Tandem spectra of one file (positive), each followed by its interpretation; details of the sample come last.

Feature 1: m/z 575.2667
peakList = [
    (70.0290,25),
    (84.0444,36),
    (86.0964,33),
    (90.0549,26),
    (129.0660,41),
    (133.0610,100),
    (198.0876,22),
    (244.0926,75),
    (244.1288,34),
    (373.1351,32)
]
Ion C23H39N6O11+, likely [M+H]+ of C23H38N6O11; structure open. Elutes at 1.1 min.
Fragment ions: 373.1351 C14H21N4O8+ | 244.1288 C10H18N3O4+ | 244.0926 C9H14N3O5+ | 198.0876 C8H12N3O3+ | 133.0610 C4H9N2O3+ | 129.0660 C5H9N2O2+ | 90.0549 C3H8NO2+ | 86.0964 C5H12N+ | 84.0444 C4H6NO+ | 70.0290 C3H4NO+

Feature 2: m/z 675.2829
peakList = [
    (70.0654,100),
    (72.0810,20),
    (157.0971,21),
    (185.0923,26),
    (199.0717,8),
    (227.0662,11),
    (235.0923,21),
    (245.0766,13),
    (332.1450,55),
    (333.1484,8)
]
Ion formula C27H43N6O14+; adduct and structure open. Elutes at 1.1 min.
Fragment ions: 332.1450 C13H22N3O7+ | 245.0766 C9H13N2O6+ | 235.0923 C8H15N2O6+ | 227.0662 C9H11N2O5+ | 199.0717 C8H11N2O4+ | 185.0923 C8H13N2O3+ | 157.0971 C7H13N2O2+ | 72.0810 C4H10N+ | 70.0654 C4H8N+

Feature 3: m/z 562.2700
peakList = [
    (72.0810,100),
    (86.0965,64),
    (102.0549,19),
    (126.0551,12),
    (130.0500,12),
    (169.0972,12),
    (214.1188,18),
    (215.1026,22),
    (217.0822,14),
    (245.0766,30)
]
Ion C23H40N5O11+, likely [M+H]+ of C23H39N5O11; structure open. Elutes at 1.1 min.
Possible structures for C23H39N5O11 [M+H]+ (probability): 0.08 CC(C)CC(NC(=O)C(CCC(=O)O)NC(=O)C(CC(=O)O)NC(=O)C(N)C(C)C)C(=O)NC(CO)C(=O)O (in silico) | 0.04 CCC(C)C(NC(=O)C(CCC(=O)O)NC(=O)C(CC(=O)O)NC(=O)C(N)C(C)C)C(=O)NC(CO)C(=O)O (in silico) | 0.88 none of these
Fragment ions: 245.0766 C9H13N2O6+ | 217.0822 C8H13N2O5+ | 215.1026 C9H15N2O4+ | 214.1188 C9H16N3O3+ | 169.0972 C8H13N2O2+ | 130.0500 C5H8NO3+ | 126.0551 C6H8NO2+ | 102.0549 C4H8NO2+ | 86.0965 C5H12N+ | 72.0810 C4H10N+

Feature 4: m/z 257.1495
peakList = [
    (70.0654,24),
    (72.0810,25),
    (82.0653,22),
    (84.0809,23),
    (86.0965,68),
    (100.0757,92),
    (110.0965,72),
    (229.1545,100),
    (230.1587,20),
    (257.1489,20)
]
Ion formula C12H21N2O4+; adduct and structure open. Elutes at 1.2 min.
Fragment ions: 257.1489 C12H21N2O4+ precursor | 229.1545 C11H21N2O3+ (CO lost) | 110.0965 C7H12N+ | 100.0757 C5H10NO+ | 86.0965 C5H12N+ | 84.0809 C5H10N+ | 82.0653 C5H8N+ | 72.0810 C4H10N+ | 70.0654 C4H8N+

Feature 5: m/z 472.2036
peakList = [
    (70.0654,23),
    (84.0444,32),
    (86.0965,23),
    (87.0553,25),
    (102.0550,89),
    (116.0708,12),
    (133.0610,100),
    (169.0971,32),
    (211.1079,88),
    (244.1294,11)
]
Ion C19H30N5O9+, likely [M+H]+ of C19H29N5O9; structure open. Class: Carboxylic acids and derivatives. Elutes at 1.2 min.
Fragment ions: 244.1294 C10H18N3O4+ | 211.1079 C10H15N2O3+ | 169.0971 C8H13N2O2+ | 133.0610 C4H9N2O3+ | 116.0708 C5H10NO2+ | 102.0550 C4H8NO2+ | 87.0553 C3H7N2O+ | 86.0965 C5H12N+ | 84.0444 C4H6NO+ | 70.0654 C4H8N+

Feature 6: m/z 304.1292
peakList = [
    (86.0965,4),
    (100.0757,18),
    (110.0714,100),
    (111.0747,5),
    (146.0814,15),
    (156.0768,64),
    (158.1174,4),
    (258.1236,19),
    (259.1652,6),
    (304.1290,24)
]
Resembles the [M+H]+ spectrum of a known compound (O=C(CCc1ccccc1)NC(Cc1cnc[nH]1)C(=O)O, m/z 288.1343); the precursor differs by +O. Formula C15H17N3O4, [M+H]+. Likely change: an extra oxygen (hydroxylated or oxidized form). The formula is firmer than the structure. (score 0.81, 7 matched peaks). Elutes at 1.2 min.
Fragment ions: 304.1290 C15H18N3O4+ precursor | 258.1236 C14H16N3O2+ (CH2O2 lost) | 156.0768 C6H10N3O2+ | 110.0714 C5H8N3+

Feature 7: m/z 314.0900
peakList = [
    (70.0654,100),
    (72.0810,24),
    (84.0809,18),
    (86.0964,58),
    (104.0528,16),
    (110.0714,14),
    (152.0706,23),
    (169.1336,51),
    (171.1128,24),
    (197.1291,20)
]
Ion formula C14H17KN3O3+; adduct and structure open. Class: Carboxylic acids and derivatives. This ion alone may not settle the call. Elutes at 1.3 min.
Fragment ions: 171.1128 C8H15N2O2+ | 152.0706 C8H10NO2+ | 110.0714 C5H8N3+ | 86.0964 C5H12N+ | 84.0809 C5H10N+ | 72.0810 C4H10N+ | 70.0654 C4H8N+

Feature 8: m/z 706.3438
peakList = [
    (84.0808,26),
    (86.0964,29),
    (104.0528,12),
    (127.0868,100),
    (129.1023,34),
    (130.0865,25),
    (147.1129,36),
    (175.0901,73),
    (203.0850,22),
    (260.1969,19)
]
Ion C29H52N7O11S+, likely [M+H]+ of C29H51N7O11S; structure open. Class: Polypeptides. Elutes at 1.3 min.
Fragment ions: 260.1969 C12H26N3O3+ | 175.0901 C7H15N2OS+ | 147.1129 C6H15N2O2+ | 130.0865 C6H12NO2+ | 129.1023 C6H13N2O+ | 127.0868 C6H11N2O+ | 104.0528 C4H10NS+ | 86.0964 C5H12N+ | 84.0808 C5H10N+

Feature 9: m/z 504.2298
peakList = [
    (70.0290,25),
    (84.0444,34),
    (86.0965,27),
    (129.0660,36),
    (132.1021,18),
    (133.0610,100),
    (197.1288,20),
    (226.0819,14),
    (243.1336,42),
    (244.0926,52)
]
Ion C20H34N5O10+, likely [M+H]+ of C20H33N5O10; structure open. Elutes at 1.3 min.
Fragment ions: 244.0926 C9H14N3O5+ | 243.1336 C11H19N2O4+ | 226.0819 C9H12N3O4+ | 197.1288 C10H17N2O2+ | 133.0610 C4H9N2O3+ | 132.1021 C6H14NO2+ | 129.0660 C5H9N2O2+ | 86.0965 C5H12N+ | 84.0444 C4H6NO+ | 70.0290 C3H4NO+

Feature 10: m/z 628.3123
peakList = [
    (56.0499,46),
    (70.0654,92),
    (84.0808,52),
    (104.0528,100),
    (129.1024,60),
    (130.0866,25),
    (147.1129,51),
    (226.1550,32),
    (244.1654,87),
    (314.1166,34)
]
Ion formula C27H46N7O8S+; adduct and structure open. Class: Polypeptides. Elutes at 1.4 min.
Fragment ions: 244.1654 C11H22N3O3+ | 226.1550 C11H20N3O2+ | 147.1129 C6H15N2O2+ | 130.0866 C6H12NO2+ | 129.1024 C6H13N2O+ | 104.0528 C4H10NS+ | 84.0808 C5H10N+ | 70.0654 C4H8N+ | 56.0499 C3H6N+

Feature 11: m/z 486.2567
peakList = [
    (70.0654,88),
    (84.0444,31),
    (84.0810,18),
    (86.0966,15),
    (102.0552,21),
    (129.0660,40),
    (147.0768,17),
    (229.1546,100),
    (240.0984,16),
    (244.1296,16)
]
Ion C21H36N5O8+, likely [M+H]+ of C21H35N5O8; structure open. Elutes at 1.4 min.
Possible structures for C21H35N5O8 [M+H]+ (probability): 0.06 CC(C)CC(NC(=O)C1CCCN1C(=O)C(CCC(N)=O)NC(=O)C(N)CCC(=O)O)C(=O)O (in silico) | 0.05 CCC(C)C(NC(=O)C1CCCN1C(=O)C(CCC(N)=O)NC(=O)C(N)CCC(=O)O)C(=O)O (in silico) | 0.89 none of these
Fragment ions: 244.1296 C10H18N3O4+ | 240.0984 C10H14N3O4+ | 229.1546 C11H21N2O3+ | 147.0768 C5H11N2O3+ | 129.0660 C5H9N2O2+ | 102.0552 C4H8NO2+ | 86.0966 C5H12N+ | 84.0810 C5H10N+ | 84.0444 C4H6NO+ | 70.0654 C4H8N+

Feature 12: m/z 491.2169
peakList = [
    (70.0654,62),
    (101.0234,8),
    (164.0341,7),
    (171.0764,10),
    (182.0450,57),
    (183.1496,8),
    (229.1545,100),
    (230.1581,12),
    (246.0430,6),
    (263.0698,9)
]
Ion formula C20H35N4O8S+; adduct and structure open. Class: Polypeptides. Elutes at 1.4 min.
Fragment ions: 246.0430 C9H12NO5S+ | 229.1545 C11H21N2O3+ | 183.1496 C10H19N2O+ | 182.0450 C8H8NO4+ | 171.0764 C7H11N2O3+ | 164.0341 C8H6NO3+ | 101.0234 C4H5O3+ | 70.0654 C4H8N+

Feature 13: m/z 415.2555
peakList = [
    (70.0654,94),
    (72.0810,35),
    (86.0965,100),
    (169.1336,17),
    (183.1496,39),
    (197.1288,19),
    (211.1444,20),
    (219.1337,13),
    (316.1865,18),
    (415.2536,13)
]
Ion C19H35N4O6+, likely [M+H]+ of C19H34N4O6; structure open. Class: Polypeptides. Elutes at 1.4 min.
Possible structures for C19H34N4O6 [M+H]+ (probability): 0.08 CC(C)CC(NC(=O)C1CCCN1C(=O)C(N)C(C)C)C(=O)NC(CO)C(=O)O (in silico) | 0.06 CCC(C)C(NC(=O)C1CCCN1C(=O)C(N)C(C)C)C(=O)NC(CO)C(=O)O (in silico) | 0.86 none of these
Fragment ions: 415.2536 C19H35N4O6+ precursor | 316.1865 C14H26N3O5+ (C5H9NO lost) | 219.1337 C9H19N2O4+ | 211.1444 C11H19N2O2+ | 197.1288 C10H17N2O2+ | 183.1496 C10H19N2O+ | 169.1336 C9H17N2O+ | 86.0965 C5H12N+ | 72.0810 C4H10N+ | 70.0654 C4H8N+

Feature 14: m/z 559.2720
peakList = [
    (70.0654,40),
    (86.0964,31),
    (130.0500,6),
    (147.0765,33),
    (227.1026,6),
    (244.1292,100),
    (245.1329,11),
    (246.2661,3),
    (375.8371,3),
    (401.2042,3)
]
Ion formula C23H39N6O10+; adduct and structure open. Class: Polypeptides. Elutes at 1.4 min.
Fragment ions: 244.1292 C10H18N3O4+ | 227.1026 C10H15N2O4+ | 147.0765 C5H11N2O3+ | 130.0500 C5H8NO3+ | 86.0964 C5H12N+ | 70.0654 C4H8N+

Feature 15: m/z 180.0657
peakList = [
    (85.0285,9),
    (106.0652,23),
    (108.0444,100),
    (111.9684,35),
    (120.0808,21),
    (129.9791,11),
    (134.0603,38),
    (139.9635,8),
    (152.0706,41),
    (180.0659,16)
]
Ion formula C9H10NO3+; adduct and structure open. Elutes at 1.5 min.
Possible structures (probability): 0.12 2-[2-formyl-5-(hydroxymethyl)pyrrol-1-yl]propanoic acid, CC(C(=O)O)n1c(C=O)ccc1CO as [M+H-H2O]+ (in silico) | 0.08 CC1C(=O)OCc2ccc(C=O)n21 as [M+H]+ | 0.80 none of these
Fragment ions: 180.0659 C9H10NO3+ precursor | 152.0706 C8H10NO2+ (CO lost) | 134.0603 C8H8NO+ (CH2O2 lost) | 108.0444 C6H6NO+ (C3H4O2 lost) | 106.0652 C7H8N+ (C2H2O3 lost) | 85.0285 C4H5O2+ (C5H5NO lost)

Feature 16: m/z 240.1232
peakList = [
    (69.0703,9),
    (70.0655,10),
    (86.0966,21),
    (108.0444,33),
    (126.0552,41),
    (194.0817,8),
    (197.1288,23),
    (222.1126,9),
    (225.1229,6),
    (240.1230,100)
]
Ion formula C12H18NO4+; adduct and structure open. Elutes at 1.5 min.
Fragment ions: 240.1230 C12H18NO4+ precursor | 222.1126 C12H16NO3+ (H2O lost) | 194.0817 C10H12NO3+ (C2H6O lost) | 126.0552 C6H8NO2+ | 108.0444 C6H6NO+ | 86.0966 C5H12N+ | 70.0655 C4H8N+ | 69.0703 C5H9+

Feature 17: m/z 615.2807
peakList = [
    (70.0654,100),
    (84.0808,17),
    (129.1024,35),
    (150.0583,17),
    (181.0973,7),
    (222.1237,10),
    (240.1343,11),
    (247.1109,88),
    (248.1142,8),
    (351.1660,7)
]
Ion C26H43N6O9S+, likely [M+H]+ of C26H42N6O9S; structure open. Class: Polypeptides. Elutes at 1.5 min.
Possible structures for C26H42N6O9S [M+H]+ (probability): 0.21 CSCCC(NC(=O)C1CCCN1C(=O)C(CCC(=O)O)NC(=O)C(CCCCN)NC(=O)C1CCC(=O)N1)C(=O)O (in silico) | 0.79 none of these
Fragment ions: 240.1343 C11H18N3O3+ | 222.1237 C11H16N3O2+ | 181.0973 C9H13N2O2+ | 150.0583 C5H12NO2S+ | 129.1024 C6H13N2O+ | 84.0808 C5H10N+ | 70.0654 C4H8N+

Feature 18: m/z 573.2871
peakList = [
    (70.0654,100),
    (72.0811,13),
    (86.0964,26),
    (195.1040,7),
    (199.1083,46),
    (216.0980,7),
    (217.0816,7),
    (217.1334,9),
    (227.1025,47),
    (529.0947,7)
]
Ion C24H41N6O10+, likely [M+H]+ of C24H40N6O10; structure open. Class: Polypeptides. Elutes at 1.5 min.
Possible structures for C24H40N6O10 [M+H]+ (probability): 0.09 CC(C)CC(NC(=O)C(CCC(=O)O)NC(=O)C1CCCN1)C(=O)NC(CC(N)=O)C(=O)NC(C(=O)O)C(C)O (in silico) | 0.03 CCC(C)C(NC(=O)C(CCC(=O)O)NC(=O)C1CCCN1)C(=O)NC(CC(N)=O)C(=O)NC(C(=O)O)C(C)O (in silico) | 0.88 none of these
Fragment ions: 227.1025 C10H15N2O4+ | 217.1334 C13H17N2O+ | 217.0816 C8H13N2O5+ | 216.0980 C8H14N3O4+ | 199.1083 C9H15N2O3+ | 86.0964 C5H12N+ | 72.0811 C4H10N+ | 70.0654 C4H8N+

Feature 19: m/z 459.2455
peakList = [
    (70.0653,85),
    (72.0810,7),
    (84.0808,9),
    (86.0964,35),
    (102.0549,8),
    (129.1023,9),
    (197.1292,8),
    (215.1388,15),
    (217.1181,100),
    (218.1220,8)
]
Ion C20H35N4O8+, likely [M+H]+ of C20H34N4O8; structure open. Class: Polypeptides. Elutes at 1.6 min.
Possible structures for C20H34N4O8 [M+H]+ (probability): 0.16 CCC(C)C(NC(=O)C(N)CCC(=O)O)C(=O)N1CCCC1C(=O)NC(C(=O)O)C(C)O (in silico) | 0.84 none of these
Fragment ions: 217.1181 C9H17N2O4+ | 215.1388 C10H19N2O3+ | 197.1292 C10H17N2O2+ | 129.1023 C6H13N2O+ | 102.0549 C4H8NO2+ | 86.0964 C5H12N+ | 84.0808 C5H10N+ | 72.0810 C4H10N+ | 70.0653 C4H8N+

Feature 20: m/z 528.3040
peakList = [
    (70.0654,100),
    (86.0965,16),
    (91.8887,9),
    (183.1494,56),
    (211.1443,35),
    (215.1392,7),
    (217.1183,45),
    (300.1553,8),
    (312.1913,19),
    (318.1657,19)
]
Ion C24H42N5O8+, likely [M+H]+ of C24H41N5O8; structure open. Class: Polypeptides. Elutes at 1.6 min.
Possible structures for C24H41N5O8 [M+H]+ (probability): 0.07 CCC(C)C(NC(=O)C1CCCN1)C(=O)NC(C(=O)N1CCCC1C(=O)NC(C(=O)O)C(C)O)C(C)O (in silico) | 0.03 CC(C)CC(NC(=O)C1CCCN1)C(=O)NC(C(=O)N1CCCC1C(=O)NC(C(=O)O)C(C)O)C(C)O (in silico) | 0.90 none of these
Fragment ions: 318.1657 C13H24N3O6+ | 312.1913 C15H26N3O4+ | 300.1553 C13H22N3O5+ | 217.1183 C9H17N2O4+ | 215.1392 C10H19N2O3+ | 211.1443 C11H19N2O2+ | 183.1494 C10H19N2O+ | 86.0965 C5H12N+ | 70.0654 C4H8N+

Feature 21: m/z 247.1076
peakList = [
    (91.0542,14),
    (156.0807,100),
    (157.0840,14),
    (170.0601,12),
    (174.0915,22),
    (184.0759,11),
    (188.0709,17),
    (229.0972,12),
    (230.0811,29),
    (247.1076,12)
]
Ion formula C13H15N2O3+; adduct and structure open. Elutes at 1.7 min.
Fragment ions: 247.1076 C13H15N2O3+ precursor | 230.0811 C13H12NO3+ (NH3 lost) | 229.0972 C13H13N2O2+ (H2O lost) | 188.0709 C11H10NO2+ (C2H5NO lost) | 184.0759 C12H10NO+ (CH5NO2 lost) | 174.0915 C11H12NO+ (C2H3NO2 lost) | 170.0601 C11H8NO+ (C2H7NO2 lost) | 156.0807 C11H10N+ (C2H5NO3 lost) | 91.0542 C7H7+

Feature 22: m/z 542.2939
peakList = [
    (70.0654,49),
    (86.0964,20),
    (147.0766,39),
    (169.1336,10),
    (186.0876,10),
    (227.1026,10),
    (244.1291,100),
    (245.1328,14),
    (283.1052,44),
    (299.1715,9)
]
Ion C23H40N7O8+, likely [M+H]+ of C23H39N7O8; structure open. Class: Polypeptides. Elutes at 1.7 min.
Possible structures for C23H39N7O8 [M+H]+ (probability): 0.10 CC(C)CC(NC(=O)CNC(=O)C(N)CCC(N)=O)C(=O)N1CCCC1C(=O)NC(CCC(N)=O)C(=O)O (in silico) | 0.03 CCC(C)C(NC(=O)CNC(=O)C(N)CCC(N)=O)C(=O)N1CCCC1C(=O)NC(CCC(N)=O)C(=O)O (in silico) | 0.87 none of these
Fragment ions: 299.1715 C13H23N4O4+ | 283.1052 C13H17NO6+• | 244.1291 C10H18N3O4+ | 227.1026 C10H15N2O4+ | 186.0876 C7H12N3O3+ | 169.1336 C9H17N2O+ | 147.0766 C5H11N2O3+ | 86.0964 C5H12N+ | 70.0654 C4H8N+

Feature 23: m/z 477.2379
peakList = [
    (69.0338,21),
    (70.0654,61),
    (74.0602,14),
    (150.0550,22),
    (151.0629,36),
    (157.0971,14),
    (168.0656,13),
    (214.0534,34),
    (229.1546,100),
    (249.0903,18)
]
Ion C20H37N4O7S+, likely [M+H]+ of C20H36N4O7S; structure open. Class: Polypeptides. Elutes at 1.7 min.
Fragment ions: 229.1546 C11H21N2O3+ | 214.0534 C9H12NO3S+ | 168.0656 C8H10NO3+ | 157.0971 C7H13N2O2+ | 151.0629 C8H9NO2+• | 150.0550 C8H8NO2+ | 74.0602 C3H8NO+ | 70.0654 C4H8N+ | 69.0338 C4H5O+

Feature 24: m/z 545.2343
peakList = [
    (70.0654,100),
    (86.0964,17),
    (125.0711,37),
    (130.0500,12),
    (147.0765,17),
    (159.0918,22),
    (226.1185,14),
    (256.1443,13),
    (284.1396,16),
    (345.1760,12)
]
Ion C25H33N6O8+, likely [M+H]+ of C25H32N6O8; structure open. Class: Polypeptides. Elutes at 1.7 min.
Possible structures for C25H32N6O8 [M+H]+ (probability): 0.22 NC(=O)CCC(NC(=O)C(CC(=O)O)NC(=O)C(Cc1c[nH]c2ccccc12)NC(=O)C1CCCN1)C(=O)O (in silico) | 0.78 none of these
Fragment ions: 345.1760 C14H25N4O6+ | 284.1396 C16H18N3O2+ | 256.1443 C15H18N3O+ | 226.1185 C10H16N3O3+ | 159.0918 C10H11N2+ | 147.0765 C5H11N2O3+ | 130.0500 C5H8NO3+ | 125.0711 C6H9N2O+ | 86.0964 C5H12N+ | 70.0654 C4H8N+

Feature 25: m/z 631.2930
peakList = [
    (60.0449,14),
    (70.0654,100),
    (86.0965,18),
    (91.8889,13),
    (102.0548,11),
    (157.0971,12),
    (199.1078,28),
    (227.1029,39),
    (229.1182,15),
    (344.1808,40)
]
Ion C26H43N6O12+, likely [M+H]+ of C26H42N6O12; structure open. Class: Polypeptides. Elutes at 1.8 min.
Fragment ions: 344.1808 C15H26N3O6+ | 229.1182 C10H17N2O4+ | 227.1029 C10H15N2O4+ | 199.1078 C9H15N2O3+ | 157.0971 C7H13N2O2+ | 102.0548 C4H8NO2+ | 86.0965 C5H12N+ | 70.0654 C4H8N+ | 60.0449 C2H6NO+

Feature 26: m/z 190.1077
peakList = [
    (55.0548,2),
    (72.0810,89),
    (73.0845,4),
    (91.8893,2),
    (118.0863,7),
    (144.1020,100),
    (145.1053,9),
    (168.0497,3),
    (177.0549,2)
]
Ion formula C8H16NO4+; adduct and structure open. Class: Carboxylic acids and derivatives. Elutes at 1.8 min.
Fragment ions: 144.1020 C7H14NO2+ (CH2O2 lost) | 118.0863 C5H12NO2+ (C3H4O2 lost) | 72.0810 C4H10N+

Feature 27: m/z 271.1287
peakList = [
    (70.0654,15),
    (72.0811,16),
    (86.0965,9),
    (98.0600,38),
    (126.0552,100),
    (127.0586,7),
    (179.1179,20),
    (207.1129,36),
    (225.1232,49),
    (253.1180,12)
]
Ion C12H19N2O5+, likely [M+H]+ of C12H18N2O5; structure open. Class: Carboxylic acids and derivatives. Elutes at 1.9 min.
Possible structures for C12H18N2O5 [M+H]+ (probability): 0.17 CC(C)C(NC(=O)C1CCCC(C(=O)O)=N1)C(=O)O (in silico) | 0.83 none of these
Fragment ions: 253.1180 C12H17N2O4+ (H2O lost) | 225.1232 C11H17N2O3+ (CH2O2 lost) | 207.1129 C11H15N2O2+ (CH2O2 + H2O lost) | 179.1179 C10H15N2O+ (C2H4O4 lost) | 126.0552 C6H8NO2+ | 98.0600 C5H8NO+ | 86.0965 C5H12N+ | 72.0811 C4H10N+ | 70.0654 C4H8N+

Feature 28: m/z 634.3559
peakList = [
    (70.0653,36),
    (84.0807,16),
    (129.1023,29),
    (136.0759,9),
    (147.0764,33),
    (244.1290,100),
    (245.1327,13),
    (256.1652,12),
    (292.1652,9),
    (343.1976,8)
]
Ion C30H48N7O8+, likely [M+H]+ of C30H47N7O8; structure open. Class: Carboxylic acids and derivatives. Elutes at 1.9 min.
Possible structures for C30H47N7O8 [M+H]+ (probability): 0.21 CC(C)C(NC(=O)C(CCCCN)NC(=O)C(N)Cc1ccc(O)cc1)C(=O)N1CCCC1C(=O)NC(CCC(N)=O)C(=O)O (in silico) | 0.04 CC(C)C(NC(=O)C(Cc1ccc(O)cc1)NC(=O)C(N)CCCCN)C(=O)N1CCCC1C(=O)NC(CCC(N)=O)C(=O)O (in silico) | 0.75 none of these
Fragment ions: 343.1976 C15H27N4O5+ | 292.1652 C15H22N3O3+ | 256.1652 C12H22N3O3+ | 244.1290 C10H18N3O4+ | 147.0764 C5H11N2O3+ | 136.0759 C8H10NO+ | 129.1023 C6H13N2O+ | 84.0807 C5H10N+ | 70.0653 C4H8N+

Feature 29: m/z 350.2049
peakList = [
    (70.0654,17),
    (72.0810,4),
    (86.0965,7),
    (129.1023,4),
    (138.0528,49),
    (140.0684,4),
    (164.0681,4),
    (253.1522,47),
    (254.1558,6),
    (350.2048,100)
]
Ion C16H29N3NaO4+, likely [M+Na]+ of C16H29N3O4; structure open. Class: Carboxylic acids and derivatives. Elutes at 1.9 min.
Possible structures for C16H29N3O4 [M+Na]+ (probability): 0.22 Val-Leu-Pro, CC(C)CC(NC(=O)C(N)C(C)C)C(=O)N1CCCC1C(=O)O | 0.14 Val-Ile-Pro, CCC(C)C(NC(=O)C(N)C(C)C)C(=O)N1CCCC1C(=O)O | 0.64 none of these
Fragment ions: 350.2048 C16H29N3NaO4+ precursor | 253.1522 C11H22N2NaO3+ (C5H7NO lost) | 164.0681 C7H11NNaO2+ | 140.0684 C5H11NNaO2+ | 138.0528 C5H9NNaO2+ | 129.1023 C6H13N2O+ | 86.0965 C5H12N+ | 72.0810 C4H10N+ | 70.0654 C4H8N+

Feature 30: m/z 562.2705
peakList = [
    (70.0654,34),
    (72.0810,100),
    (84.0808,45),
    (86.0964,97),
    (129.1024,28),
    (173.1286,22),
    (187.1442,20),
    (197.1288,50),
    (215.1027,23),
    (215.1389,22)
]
Ion C23H40N5O11+, likely [M+H]+ of C23H39N5O11; structure open. Class: Carboxylic acids and derivatives. Elutes at 2.0 min.
Possible structures for C23H39N5O11 [M+H]+ (probability): 0.17 CCC(C)C(N)C(=O)NC(C(=O)NC(C(=O)NC(CC(=O)O)C(=O)NC(CC(=O)O)C(=O)O)C(C)C)C(C)O (in silico) | 0.83 none of these
Fragment ions: 215.1389 C10H19N2O3+ | 215.1027 C9H15N2O4+ | 197.1288 C10H17N2O2+ | 187.1442 C9H19N2O2+ | 173.1286 C8H17N2O2+ | 129.1024 C6H13N2O+ | 86.0964 C5H12N+ | 84.0808 C5H10N+ | 72.0810 C4H10N+ | 70.0654 C4H8N+

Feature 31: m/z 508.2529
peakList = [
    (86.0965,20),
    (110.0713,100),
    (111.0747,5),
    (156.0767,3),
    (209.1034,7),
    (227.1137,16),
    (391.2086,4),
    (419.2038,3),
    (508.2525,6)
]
Ion C22H34N7O7+, likely [M+H]+ of C22H33N7O7; structure open. Class: Polypeptides. Elutes at 2.0 min.
Possible structures for C22H33N7O7 [M+H]+ (probability): 0.21 CCC(C)C(NC(=O)CNC(=O)C1CCC(=O)N1)C(=O)NC(Cc1cnc[nH]1)C(=O)NC(C)C(=O)O (in silico) | 0.79 none of these
Fragment ions: 508.2525 C22H34N7O7+ precursor | 391.2086 C18H27N6O4+ | 227.1137 C9H15N4O3+ | 209.1034 C9H13N4O2+ | 110.0713 C5H8N3+ | 86.0965 C5H12N+

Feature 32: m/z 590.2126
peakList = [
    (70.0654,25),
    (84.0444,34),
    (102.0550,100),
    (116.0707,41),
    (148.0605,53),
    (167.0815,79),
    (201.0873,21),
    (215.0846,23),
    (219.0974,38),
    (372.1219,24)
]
Ion C23H36N5O11S+, likely [M+H]+ of C23H35N5O11S; structure open. Class: Polypeptides. Elutes at 2.0 min.
Possible structures for C23H35N5O11S [M+H]+ (probability): 0.23 CSCCC(NC(=O)C1CCC(=O)N1)C(=O)NC(CCC(=O)O)C(=O)NC(C)C(=O)NC(CCC(=O)O)C(=O)O (in silico) | 0.77 none of these
Fragment ions: 372.1219 C15H22N3O6S+ | 219.0974 C8H15N2O5+ | 215.0846 C9H15N2O2S+ | 201.0873 C8H13N2O4+ | 167.0815 C8H11N2O2+ | 148.0605 C5H10NO4+ | 116.0707 C5H10NO2+ | 102.0550 C4H8NO2+ | 84.0444 C4H6NO+ | 70.0654 C4H8N+

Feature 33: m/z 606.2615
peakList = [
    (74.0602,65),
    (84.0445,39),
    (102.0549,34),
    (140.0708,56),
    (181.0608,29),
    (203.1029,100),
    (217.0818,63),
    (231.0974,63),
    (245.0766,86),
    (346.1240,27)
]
Ion C24H40N5O13+, likely [M+H]+ of C24H39N5O13; structure open. Class: Carboxylic acids and derivatives. Elutes at 2.0 min.
Fragment ions: 346.1240 C13H20N3O8+ | 245.0766 C9H13N2O6+ | 231.0974 C9H15N2O5+ | 217.0818 C8H13N2O5+ | 203.1029 C8H15N2O4+ | 181.0608 C8H9N2O3+ | 140.0708 C7H10NO2+ | 102.0549 C4H8NO2+ | 84.0445 C4H6NO+ | 74.0602 C3H8NO+

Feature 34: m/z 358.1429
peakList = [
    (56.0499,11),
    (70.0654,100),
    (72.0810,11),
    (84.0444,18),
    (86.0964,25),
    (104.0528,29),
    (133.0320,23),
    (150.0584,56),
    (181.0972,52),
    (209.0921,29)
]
Ion C15H24N3O5S+, likely [M+H]+ of C15H23N3O5S; structure open. Class: Polypeptides. Elutes at 2.1 min.
Possible structures (probability): 0.12 Glu-Pro-Met, CSCCC(NC(=O)C1CCCN1C(=O)C(N)CCC(=O)O)C(=O)O as [M+H-H2O]+ | 0.12 CSCCC(NC(=O)C1CCCN1C(=O)C1CCC(=O)N1)C(=O)O as [M+H]+ (in silico) | 0.76 none of these
Fragment ions: 209.0921 C10H13N2O3+ | 181.0972 C9H13N2O2+ | 150.0584 C5H12NO2S+ | 133.0320 C5H9O2S+ | 104.0528 C4H10NS+ | 86.0964 C5H12N+ | 84.0444 C4H6NO+ | 72.0810 C4H10N+ | 70.0654 C4H8N+ | 56.0499 C3H6N+

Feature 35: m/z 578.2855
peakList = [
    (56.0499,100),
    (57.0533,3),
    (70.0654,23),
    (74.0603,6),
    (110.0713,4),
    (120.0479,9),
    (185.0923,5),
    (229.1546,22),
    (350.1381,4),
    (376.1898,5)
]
Ion C24H44N5O9S+, likely [M+H]+ of C24H43N5O9S; structure open. Class: Polypeptides. Elutes at 2.1 min.
Possible structures for C24H43N5O9S [M+H]+ (probability): 0.10 CC(C)CC(NC(=O)C1CCCN1C(=O)C(CCS(C)=O)NC(=O)C(NC(=O)C(N)C(C)O)C(C)O)C(=O)O (in silico) | 0.03 CCC(C)C(NC(=O)C1CCCN1C(=O)C(CCS(C)=O)NC(=O)C(NC(=O)C(N)C(C)O)C(C)O)C(=O)O (in silico) | 0.87 none of these
Fragment ions: 376.1898 C16H30N3O5S+ | 229.1546 C11H21N2O3+ | 185.0923 C8H13N2O3+ | 120.0479 C4H10NOS+ | 74.0603 C3H8NO+ | 70.0654 C4H8N+ | 56.0499 C3H6N+

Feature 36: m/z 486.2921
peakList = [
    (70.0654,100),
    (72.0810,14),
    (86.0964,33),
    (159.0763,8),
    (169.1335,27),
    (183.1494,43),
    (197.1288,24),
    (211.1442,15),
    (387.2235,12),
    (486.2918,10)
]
Ion C22H40N5O7+, likely [M+H]+ of C22H39N5O7; structure open. Class: Polypeptides. Elutes at 2.1 min.
Possible structures for C22H39N5O7 [M+H]+ (probability): 0.12 CC(C)CC(NC(=O)C1CCCN1C(=O)C(N)C(C)C)C(=O)NCC(=O)NC(C(=O)O)C(C)O (in silico) | 0.88 none of these
Fragment ions: 486.2918 C22H40N5O7+ precursor | 387.2235 C17H31N4O6+ (C5H9NO lost) | 211.1442 C11H19N2O2+ | 197.1288 C10H17N2O2+ | 183.1494 C10H19N2O+ | 169.1335 C9H17N2O+ | 159.0763 C6H11N2O3+ | 86.0964 C5H12N+ | 72.0810 C4H10N+ | 70.0654 C4H8N+

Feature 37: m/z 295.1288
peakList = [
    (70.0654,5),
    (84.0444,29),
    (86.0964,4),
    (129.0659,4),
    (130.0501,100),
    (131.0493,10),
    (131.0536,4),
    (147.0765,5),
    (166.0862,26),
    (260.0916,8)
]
Level 3: related to the [M+H]+ ion of Phenylacetylglutamine, N=C(O)CCC(N=C(O)Cc1ccccc1)C(=O)O, with +CH2O (+30.0106 Da). Likely C14H18N2O5, observed as [M+H]+. The link is tentative. Elutes at 2.2 min.
Fragment ions: 166.0862 C9H12NO2+ | 147.0765 C5H11N2O3+ | 131.0493 C9H7O+ | 130.0501 C5H8NO3+ | 129.0659 C5H9N2O2+ | 84.0444 C4H6NO+

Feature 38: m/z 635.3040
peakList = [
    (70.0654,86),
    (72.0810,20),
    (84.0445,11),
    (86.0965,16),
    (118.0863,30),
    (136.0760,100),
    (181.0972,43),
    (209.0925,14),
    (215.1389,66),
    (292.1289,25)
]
Ion C29H43N6O10+, likely [M+H]+ of C29H42N6O10; structure open. Class: Carboxylic acids and derivatives. Elutes at 2.2 min.
Possible structures for C29H42N6O10 [M+H]+ (probability): 0.23 CC(C)C(NC(=O)C1CCCN1C(=O)C(CCC(=O)O)NC(=O)C(CCC(N)=O)NC(=O)C(N)Cc1ccc(O)cc1)C(=O)O (in silico) | 0.77 none of these
Fragment ions: 292.1289 C14H18N3O4+ | 215.1389 C10H19N2O3+ | 209.0925 C10H13N2O3+ | 181.0972 C9H13N2O2+ | 136.0760 C8H10NO+ | 118.0863 C5H12NO2+ | 86.0965 C5H12N+ | 84.0445 C4H6NO+ | 72.0810 C4H10N+ | 70.0654 C4H8N+

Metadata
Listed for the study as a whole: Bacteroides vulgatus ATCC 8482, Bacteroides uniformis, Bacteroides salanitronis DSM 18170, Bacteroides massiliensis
Acquired on: Q Exactive
Preparation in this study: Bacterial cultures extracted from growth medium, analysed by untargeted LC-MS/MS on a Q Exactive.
Time: 72 h
Treatment: bile acids added
Strain: Lactobacillus johnsonii
Material: bacterial culture
Dataset: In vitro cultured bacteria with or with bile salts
